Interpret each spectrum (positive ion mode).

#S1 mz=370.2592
81.070:36[C6H9+] 93.070:46[C7H9+] 95.086:60[C7H11+] 99.044:36[C5H7O2+] 107.086:33[C8H11+] 121.101:35[C9H13+] 133.101:37[C10H13+] 145.101:54[C11H13+] 147.117:38[C11H15+] 159.117:39[C12H15+] 175.112:36[C12H15O+] 281.190:39[C20H25O+ loss of H11NO4] 299.200:85[C20H27O2+ loss of H9NO3] 317.211:100[C20H29O3+ loss of 2 H2O + NH3]
Interpretation: Ion C20H36NO5+, likely [M+NH4]+ of C20H32O5; structure open. Confidence 0.97. Retention time: 251 s.

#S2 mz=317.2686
55.055:33[C4H7+] 57.070:35[C4H9+] 69.070:100[C5H9+] 81.070:55[C6H9+] 83.086:87[C6H11+] 95.086:65[C7H11+] 97.101:88[C7H13+] 107.086:28[C8H11+] 109.101:35[C8H13+] 111.117:34[C8H15+] 133.102:30 147.117:28 245.226:48 263.237:39
Interpretation: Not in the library, but it fragments like Methyl 12-hydroxyoctadecanoate (CCCCCCC(O)CCCCCCCCCCC(=O)OC) offset by +1.9793 = +O -CH2. Likely C18H36O4, observed as [M+H]+. Treat the relationship as a lead only. Retention time: 278 s.

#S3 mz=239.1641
59.050:58[C3H7O+] 81.070:11[C6H9+] 89.060:14 93.070:9[C7H9+] 95.085:16[C7H11+] 105.034:100[C7H5O+] 107.086:9[C8H11+] 119.086:12[C9H11+] 121.101:13[C9H13+] 123.081:28[C8H11O+] 161.133:10[C12H17+ loss of C2H6O3] 163.075:90 164.079:12 221.154:9[C14H21O2+ loss of H2O]
Interpretation: Ion formula probably C14H23O3+. Confidence 0.59. Retention time: 259 s.

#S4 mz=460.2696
81.070:8[C6H9+] 83.086:6[C6H11+] 93.070:6[C7H9+] 95.085:9[C7H11+] 101.060:4[C5H9O2+] 107.086:7[C8H11+] 109.101:5[C8H13+] 119.086:100[C9H11+] 120.089:7 133.102:4[C10H13+] 135.081:24[C9H11O+] 136.084:5 149.096:10[C10H13O+] 366.776:5
Interpretation: Composition C26H38NO6+; not identified further. Confidence 0.97. Retention time: 301 s.

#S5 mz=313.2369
67.055:59[C5H7+] 71.086:39[C5H11+] 81.070:100[C6H9+] 93.070:49[C7H9+] 95.086:76[C7H11+] 99.081:32[C6H11O+] 107.086:43[C8H11+] 109.101:50[C8H13+] 121.101:48[C9H13+] 135.117:30[C10H15+] 147.117:36[C11H15+] 149.060:46 277.216:50[C18H29O2+ loss of 2 H2O] 279.231:40
Interpretation: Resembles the [M+H-H2O]+ spectrum of 8-hydroxy-8-(3-octyloxiran-2-yl)octanoic acid (CCCCCCCCC1OC1C(O)CCCCCCC(=O)O, m/z 297.2424); the precursor differs by +O. That gives C18H33O4+. Likely change: an extra oxygen (hydroxylated or oxidized form). The formula is firmer than the structure. Retention time: 283 s.

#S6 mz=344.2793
57.070:9[C4H9+] 69.070:13[C5H9+] 76.040:100[C2H6NO2+] 81.070:10[C6H9+] 83.086:10[C6H11+] 95.086:10[C7H11+] 97.101:15[C7H13+] 105.034:12[C7H5O+] 121.101:9[C9H13+] 135.117:7[C10H15+] 149.132:8[C11H17+] 163.075:11[C10H11O2+] 164.079:11 326.269:22[C19H36NO3+ loss of H2O]
Interpretation: Composition C19H38NO4+; not identified further. Likely class: Carboxylic acids and derivatives. Confidence 1.00. Retention time: 348 s.

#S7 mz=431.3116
59.050:27[C3H7O+] 60.045:14[C2H6NO+] 90.977:33 106.050:53[C3H8NO3+] 116.034:11[C4H6NO3+] 145.061:100[C5H9N2O3+] 158.964:25 226.951:24 251.237:13[C17H31O+] 280.263:10[C18H34NO+] 298.274:12[C18H36NO2+] 326.269:27[C19H36NO3+] 395.290:9[C22H39N2O4+ loss of 2 H2O] 413.300:20[C22H41N2O5+ loss of H2O]
Interpretation: Ion C22H43N2O6+, likely [M+H]+ of C22H42N2O6; structure open. Likely class: Carboxylic acids and derivatives. Confidence 0.97. Retention time: 326 s.
Structure candidates for C22H42N2O6 [M+H]+, most likely first: N-3-hydroxy-13-methyl-hexadecanoyl glycyl-serine, CC(C)CCCCCCCCCCCC(O)CC(=O)NCC(=O)NC(CO)C(=O)O (0.30); CCCCCCCCCCCCCCC(O)CC(=O)NCC(=O)NC(CO)C(=O)O (in silico) (0.03); CCCC(C)CCCCCCCCCC(O)CC(=O)NCC(=O)NC(CO)C(=O)O (0.03); not listed (0.64)

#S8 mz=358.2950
81.070:56[C6H9+] 83.086:75[C6H11+] 95.085:76[C7H11+] 107.086:79[C8H11+] 109.101:100[C8H13+] 119.086:77[C9H11+] 121.101:64[C9H13+] 123.081:56[C8H11O+] 125.096:85[C8H13O+] 135.117:76[C10H15+] 151.112:68[C10H15O+] 163.075:70[C10H11O2+] 279.232:98[C18H31O2+ loss of C2H9NO2] 297.242:64[C18H33O3+ loss of C2H7NO]
Interpretation: Composition C20H40NO4+; not identified further. Confidence 0.98. Retention time: 292 s.

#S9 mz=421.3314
81.070:39[C6H9+] 93.070:31[C7H9+] 95.086:74[C7H11+] 107.086:42[C8H11+] 109.101:33[C8H13+] 145.102:31[C11H13+] 187.149:28[C14H19+] 213.164:27[C16H21+] 215.179:39[C16H23+] 349.288:33[C26H37+ loss of H8O4] 367.300:100[C26H39O+ loss of 3 H2O] 385.310:97[C26H41O2+ loss of 2 H2O] 386.313:28 403.321:27[C26H43O3+ loss of H2O]
Interpretation: Composition C26H45O4+; not identified further. Likely class: Steroids and steroid derivatives. Confidence 1.00. Retention time: 272 s.

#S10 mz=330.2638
67.055:60[C5H7+] 81.070:100[C6H9+] 83.086:37[C6H11+] 93.070:48[C7H9+] 95.086:62[C7H11+] 109.101:69[C8H13+] 121.101:44[C9H13+] 139.112:32 149.060:32[C9H9O2+] 155.107:42 173.117:40 277.216:74[C18H29O2+ loss of 2 H2O + NH3] 279.233:32 295.227:40[C18H31O3+ loss of H2O + NH3]
Interpretation: Level 3: related to the [M+NH4]+ ion of Protolichesterinic acid, C=C1C(=O)OC(CCCCCCCCCCCCC)C1C(=O)O, with -C (-12.0000 Da). So [M+NH4]+ of C18H32O4. The link is tentative. Retention time: 290 s.

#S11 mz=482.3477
69.070:24[C5H9+] 81.070:28[C6H9+] 95.085:37[C7H11+] 107.086:29[C8H11+] 109.101:25[C8H13+] 119.086:24[C9H11+] 121.101:24[C9H13+] 145.101:41[C11H13+] 169.101:46[C13H13+] 329.211:29 411.290:100[C27H39O3+ loss of H9NO3] 412.293:28 429.301:27[C27H41O4+ loss of 2 H2O + NH3] 447.311:22[C27H43O5+ loss of H2O + NH3]
Interpretation: Ion C27H48NO6+, likely [M+NH4]+ of C27H44O6; structure open. Likely class: Steroids and steroid derivatives. Confidence 0.98. Retention time: 255 s.

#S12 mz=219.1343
95.061:20[C5H7N2+] 97.076:27[C5H9N2+] 110.072:20[C5H8N3+] 122.071:18[C6H8N3+ loss of C4H7N3] 136.087:24[C7H10N3+ loss of C3H5N3] 137.082:100[C6H9N4+ loss of C4H6N2] 138.103:21[C7H12N3+ loss of C3H3N3] 149.082:20[C7H9N4+ loss of C3H6N2] 161.082:39[C8H9N4+ loss of C2H6N2] 177.114:27 178.109:45[C8H12N5+ loss of C2H3N] 179.093:97 202.109:25[C10H12N5+ loss of NH3] 219.135:44[C10H15N6+ precursor]
Interpretation: Composition C10H15N6+; not identified further. Confidence 0.97. Retention time: 483 s.

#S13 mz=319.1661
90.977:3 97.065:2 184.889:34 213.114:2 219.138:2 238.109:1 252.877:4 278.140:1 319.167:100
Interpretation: Not annotated. Retention time: 495 s.

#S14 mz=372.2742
81.070:23[C6H9+] 95.086:24[C7H11+] 107.086:46[C8H11+] 109.101:19[C8H13+] 121.101:20[C9H13+] 125.096:19[C8H13O+] 133.102:21[C10H13+] 149.096:16[C10H13O+] 159.117:17[C12H15+] 167.107:100[C10H15O2+] 255.211:19[C19H27+] 301.216:31[C20H29O2+ loss of H9NO3] 319.227:22[C20H31O3+ loss of 2 H2O + NH3] 355.264:31
Interpretation: Ion C20H38NO5+, likely [M+NH4]+ of C20H34O5; structure open. Confidence 0.97. Retention time: 262 s.

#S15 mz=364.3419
57.070:84[C4H9+] 71.086:100[C5H11+] 85.101:60[C6H13+] 87.044:10[C4H7O2+] 89.060:88 90.977:22 91.889:5 103.039:12[C4H7O3+] 107.070:8[C4H11O3+] 133.086:22 151.097:90[C6H15O4+] 152.100:5 158.964:11 347.316:19[C20H43O4+ loss of NH3]
Interpretation: Ion C20H46NO4+, likely [M+NH4]+ of C20H42O4; structure open. Likely class: Organooxygen compounds. Confidence 0.97. Retention time: 380 s.
Structure candidates for C20H42O4 [M+NH4]+, most likely first: 2-[2-(2-tetradecoxyethoxy)ethoxy]ethanol, CCCCCCCCCCCCCCOCCOCCOCCO (0.44); not listed (0.56)

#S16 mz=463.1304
73.047:17 89.060:13 90.977:13 91.057:30[C4H11S+] 149.045:13 165.092:18 167.055:28 223.064:70 225.043:71 226.043:12 227.023:14 299.062:100[C16H13NO3S+•] 300.063:23 355.071:20
Interpretation: Composition C23H22F3N2O3S+; not identified further. Confidence 0.99. Retention time: 384 s.

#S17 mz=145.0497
71.049:25[C4H7O+ loss of C2H2O3] 81.034:15[C5H5O+ loss of CH2O2 + H2O] 84.960:35 85.029:13[C4H5O2+ loss of C2H4O2] 98.060:11 98.097:8 99.044:100[C5H7O2+ loss of CH2O2] 100.076:9 100.112:45 121.966:21 122.019:28 127.039:23[C6H7O3+ loss of H2O] 128.071:11 145.050:18[C6H9O4+ precursor]
Interpretation: Composition C6H9O4+; not identified further. Confidence 1.00. Retention time: 559 s.

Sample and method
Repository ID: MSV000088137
